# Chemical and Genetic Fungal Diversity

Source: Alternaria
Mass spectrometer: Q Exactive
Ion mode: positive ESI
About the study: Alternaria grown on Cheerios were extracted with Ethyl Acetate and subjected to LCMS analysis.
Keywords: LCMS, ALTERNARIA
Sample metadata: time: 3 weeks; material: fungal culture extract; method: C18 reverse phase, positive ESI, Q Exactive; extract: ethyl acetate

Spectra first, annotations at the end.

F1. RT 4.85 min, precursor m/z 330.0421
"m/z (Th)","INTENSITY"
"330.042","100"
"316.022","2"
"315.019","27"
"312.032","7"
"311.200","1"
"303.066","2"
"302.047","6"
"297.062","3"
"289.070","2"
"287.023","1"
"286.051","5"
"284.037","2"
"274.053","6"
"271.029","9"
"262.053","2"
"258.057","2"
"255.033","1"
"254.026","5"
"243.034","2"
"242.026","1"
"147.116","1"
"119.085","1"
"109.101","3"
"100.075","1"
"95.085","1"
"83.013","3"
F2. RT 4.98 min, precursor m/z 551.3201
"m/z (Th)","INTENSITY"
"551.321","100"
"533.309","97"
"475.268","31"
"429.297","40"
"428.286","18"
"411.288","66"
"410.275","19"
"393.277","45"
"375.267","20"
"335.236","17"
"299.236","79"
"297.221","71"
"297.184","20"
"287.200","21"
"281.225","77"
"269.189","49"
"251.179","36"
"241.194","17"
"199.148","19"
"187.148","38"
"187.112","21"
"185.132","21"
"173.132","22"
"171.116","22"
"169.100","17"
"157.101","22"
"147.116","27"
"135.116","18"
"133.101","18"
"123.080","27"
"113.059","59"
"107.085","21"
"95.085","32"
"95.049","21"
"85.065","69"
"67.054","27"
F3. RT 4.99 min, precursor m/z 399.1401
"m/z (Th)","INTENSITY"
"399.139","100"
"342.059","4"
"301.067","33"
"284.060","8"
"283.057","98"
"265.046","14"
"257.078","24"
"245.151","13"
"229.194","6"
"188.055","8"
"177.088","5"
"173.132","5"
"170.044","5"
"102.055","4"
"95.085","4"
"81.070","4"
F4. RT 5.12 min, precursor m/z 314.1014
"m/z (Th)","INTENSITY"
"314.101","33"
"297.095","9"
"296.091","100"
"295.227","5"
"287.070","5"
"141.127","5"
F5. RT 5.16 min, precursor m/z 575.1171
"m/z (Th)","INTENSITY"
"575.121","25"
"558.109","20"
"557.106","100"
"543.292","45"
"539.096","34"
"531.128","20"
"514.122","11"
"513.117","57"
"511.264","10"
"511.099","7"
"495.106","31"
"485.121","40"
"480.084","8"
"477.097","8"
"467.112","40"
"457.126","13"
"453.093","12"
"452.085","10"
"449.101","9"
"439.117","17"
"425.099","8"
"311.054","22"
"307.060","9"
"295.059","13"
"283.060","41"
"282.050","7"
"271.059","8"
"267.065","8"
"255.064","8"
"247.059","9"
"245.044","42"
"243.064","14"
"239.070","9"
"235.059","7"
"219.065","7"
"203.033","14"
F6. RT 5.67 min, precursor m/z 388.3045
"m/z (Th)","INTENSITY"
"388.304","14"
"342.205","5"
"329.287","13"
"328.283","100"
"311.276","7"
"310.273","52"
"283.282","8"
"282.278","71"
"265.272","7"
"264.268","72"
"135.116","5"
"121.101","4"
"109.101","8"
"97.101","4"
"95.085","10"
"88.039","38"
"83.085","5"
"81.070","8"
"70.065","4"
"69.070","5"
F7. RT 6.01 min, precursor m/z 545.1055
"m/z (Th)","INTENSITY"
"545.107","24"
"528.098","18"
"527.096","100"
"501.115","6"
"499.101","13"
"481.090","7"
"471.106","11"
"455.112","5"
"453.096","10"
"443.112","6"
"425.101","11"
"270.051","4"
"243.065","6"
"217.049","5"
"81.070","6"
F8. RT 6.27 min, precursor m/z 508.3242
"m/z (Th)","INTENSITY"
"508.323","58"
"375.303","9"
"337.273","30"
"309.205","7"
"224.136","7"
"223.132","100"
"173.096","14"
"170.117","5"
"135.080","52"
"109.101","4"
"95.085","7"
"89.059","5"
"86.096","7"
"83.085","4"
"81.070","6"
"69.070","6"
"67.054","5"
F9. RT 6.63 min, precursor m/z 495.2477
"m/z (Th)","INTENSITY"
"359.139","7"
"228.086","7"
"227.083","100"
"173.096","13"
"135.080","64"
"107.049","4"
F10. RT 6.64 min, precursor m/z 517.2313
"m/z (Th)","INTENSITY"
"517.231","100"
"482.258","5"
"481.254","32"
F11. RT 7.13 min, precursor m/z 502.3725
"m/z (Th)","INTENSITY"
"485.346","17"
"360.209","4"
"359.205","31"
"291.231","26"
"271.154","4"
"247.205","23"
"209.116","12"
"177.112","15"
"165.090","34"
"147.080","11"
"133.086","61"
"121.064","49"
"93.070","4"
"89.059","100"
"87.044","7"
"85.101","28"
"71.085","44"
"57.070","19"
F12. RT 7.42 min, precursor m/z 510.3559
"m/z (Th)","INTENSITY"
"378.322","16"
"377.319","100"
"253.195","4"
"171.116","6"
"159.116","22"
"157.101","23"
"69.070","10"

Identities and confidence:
F1 (330.0421): C16H12NO5S+; most likely C16H11NO5S as [M+H]+. No structure assigned.
Peak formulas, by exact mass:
  83.013: C4H3O2+
  242.026: C13H8NO2S+ (C3H4O3 lost)
  254.026: C14H8NO2S+ (C2H4O3 lost)
  258.057: C14H12NO2S+ (C2O3 lost)
  271.029: C14H9NO3S+•
  274.053: C14H12NO3S+ (C2O2 lost)
  284.037: C15H10NO3S+ (CH2O2 lost)
  297.062: C16H11NO5+•
  302.047: C15H12NO4S+ (CO lost)
  312.032: C16H10NO4S+ (H2O lost)
  315.019: C15H9NO5S+•
  330.042: precursor
F2 (551.3201): Composition C30H47O9+; not identified further.
Peak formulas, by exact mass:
  67.054: C5H7+
  85.065: C5H9O+
  95.049: C6H7O+
  95.085: C7H11+
  107.085: C8H11+
  113.059: C6H9O2+
  123.080: C8H11O+
  133.101: C10H13+
  135.116: C10H15+
  147.116: C11H15+
  157.101: C12H13+
  169.100: C13H13+
  171.116: C13H15+
  173.132: C13H17+
  185.132: C14H17+
  187.112: C13H15O+
  187.148: C14H19+
  199.148: C15H19+
  241.194: C18H25+
  251.179: C19H23+
  269.189: C19H25O+
  281.225: C21H29+
  287.200: C19H27O2+
  297.184: C20H25O2+
  297.221: C21H29O+
  299.236: C21H31O+
  375.267: C27H35O+
  393.277: C27H37O2+
  411.288: C27H39O3+
  429.297: C27H41O4+
  475.268: C27H39O7+ (C3H8O2 lost)
  533.309: C30H45O8+ (H2O lost)
  551.321: precursor
F3 (399.1401): Composition C20H24NaO7+; not identified further.
Ranked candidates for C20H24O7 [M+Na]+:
  Tripdiolide, CC(C)C12OC1C1OC13C1(C)CC(O)C4=C(COC4=O)C1CC1OC13C2O (0.13)
  Triptolidenol, CC(C)(O)C12OC1C1OC13C1(C)CCC4=C(COC4=O)C1CC1OC13C2O (0.06)
  COC(=O)C12CC=C3OC4OC5(CCCCC5)OC4C3C1C(=O)CCC2=O (0.04)
  other (0.77)
Peak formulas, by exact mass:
  81.070: C6H9+
  95.085: C7H11+
  173.132: C13H17+
  177.088: C9H14NaO2+
  257.078: C13H14NaO4+
  265.046: C14H10NaO4+
  283.057: C14H12NaO5+
  301.067: C14H14NaO6+ (C6H10O lost)
  399.139: precursor
F4 (314.1014): C17H16NO5+; most likely C17H15NO5 as [M+H]+. No structure assigned.
Peak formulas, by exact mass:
  296.091: C17H14NO4+ (H2O lost)
  314.101: precursor
F5 (575.1171): C30H23O12+; most likely C30H22O12 as [M+H]+. No structure assigned.
Peak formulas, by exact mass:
  203.033: C11H7O4+
  219.065: C12H11O4+
  235.059: C12H11O5+
  239.070: C15H11O3+
  243.064: C14H11O4+
  245.044: C13H9O5+
  247.059: C13H11O5+
  255.064: C15H11O4+
  267.065: C16H11O4+
  271.059: C15H11O5+
  283.060: C16H11O5+
  295.059: C17H11O5+
  307.060: C18H11O5+
  311.054: C17H11O6+
  425.099: C26H17O6+
  439.117: C27H19O6+
  449.101: C28H17O6+
  457.126: C27H21O7+
  467.112: C28H19O7+
  477.097: C29H17O7+ (CH6O5 lost)
  485.121: C28H21O8+ (C2H2O4 lost)
  495.106: C29H19O8+ (CH4O4 lost)
  511.099: C29H19O9+ (CH2O2 + H2O lost)
  513.117: C29H21O9+ (CH2O3 lost)
  531.128: C29H23O10+ (CO2 lost)
  539.096: C30H19O10+ (2 H2O lost)
  557.106: C30H21O11+ (H2O lost)
  575.121: precursor
F6 (388.3045): C21H42NO5+; most likely C21H41NO5 as [M+H]+. No structure assigned.
Peak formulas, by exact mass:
  69.070: C5H9+
  70.065: C4H8N+
  81.070: C6H9+
  83.085: C6H11+
  88.039: C3H6NO2+
  95.085: C7H11+
  97.101: C7H13+
  109.101: C8H13+
  121.101: C9H13+
  135.116: C10H15+
  264.268: C18H34N+
  282.278: C18H36NO+
  310.273: C19H36NO2+ (C2H6O3 lost)
  328.283: C19H38NO3+ (C2H4O2 lost)
  388.304: precursor
F7 (545.1055): Composition C29H21O11+; not identified further.
Peak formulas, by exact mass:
  81.070: C6H9+
  217.049: C12H9O4+
  243.065: C14H11O4+
  425.101: C26H17O6+
  443.112: C26H19O7+
  453.096: C27H17O7+ (C2H4O4 lost)
  455.112: C27H19O7+ (C2H2O4 lost)
  471.106: C27H19O8+ (C2H2O3 lost)
  481.090: C28H17O8+ (CH2O2 + H2O lost)
  499.101: C28H19O9+ (CH2O2 lost)
  501.115: C28H21O9+ (CO2 lost)
  527.096: C29H19O10+ (H2O lost)
  545.107: precursor
F8 (508.3242): C28H46NO7+; most likely C28H42O7 as [M+NH4]+. No structure assigned.
Ranked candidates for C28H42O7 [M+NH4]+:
  CCCCOCCOCC(O)COc1ccc(C(C)(C)c2ccc(OCC(O)COC)cc2)cc1 (0.49)
  other (0.51)
Peak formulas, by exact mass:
  67.054: C5H7+
  69.070: C5H9+
  81.070: C6H9+
  83.085: C6H11+
  95.085: C7H11+
  109.101: C8H13+
  135.080: C9H11O+
  170.117: C9H16NO2+
  173.096: C12H13O+
  223.132: C13H19O3+
  309.205: C18H29O4+
  337.273: C21H37O3+
  508.323: precursor
F9 (495.2477): C27H40ClO6+; most likely C27H39ClO6 as [M+H]+. No structure assigned. Class: Benzene and substituted derivatives.
Ranked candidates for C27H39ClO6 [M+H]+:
  CCCCOCCOCC(O)COc1ccc(C(C)(C)c2ccc(OCC(O)CCl)cc2)cc1 (in silico) (0.22)
  other (0.78)
Peak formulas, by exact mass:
  107.049: C7H7O+
  135.080: C9H11O+
  173.096: C12H13O+
  227.083: C12H16ClO2+
F10 (517.2313): C27H39ClNaO6+; most likely C27H39ClO6 as [M+Na]+. No structure assigned.
Peak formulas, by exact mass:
  481.254: C27H38NaO6+ (HCl lost)
  517.231: precursor
F11 (502.3725): Composition C27H52NO7+; not identified further. Class: Benzene and substituted derivatives.
Peak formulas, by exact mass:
  57.070: C4H9+
  71.085: C5H11+
  85.101: C6H13+
  87.044: C4H7O2+
  93.070: C7H9+
  121.064: C8H9O+
  147.080: C10H11O+
  165.090: C10H13O2+
  209.116: C12H17O3+
  247.205: C17H27O+
  271.154: C14H23O5+
  359.205: C18H31O7+
  485.346: C27H49O7+ (NH3 lost)
F12 (510.3559): Tentative composition C32H48NO4+.
Peak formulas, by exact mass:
  69.070: C5H9+
  157.101: C12H13+
  159.116: C12H15+
  171.116: C13H15+
  253.195: C19H25+
  377.319: C28H41+
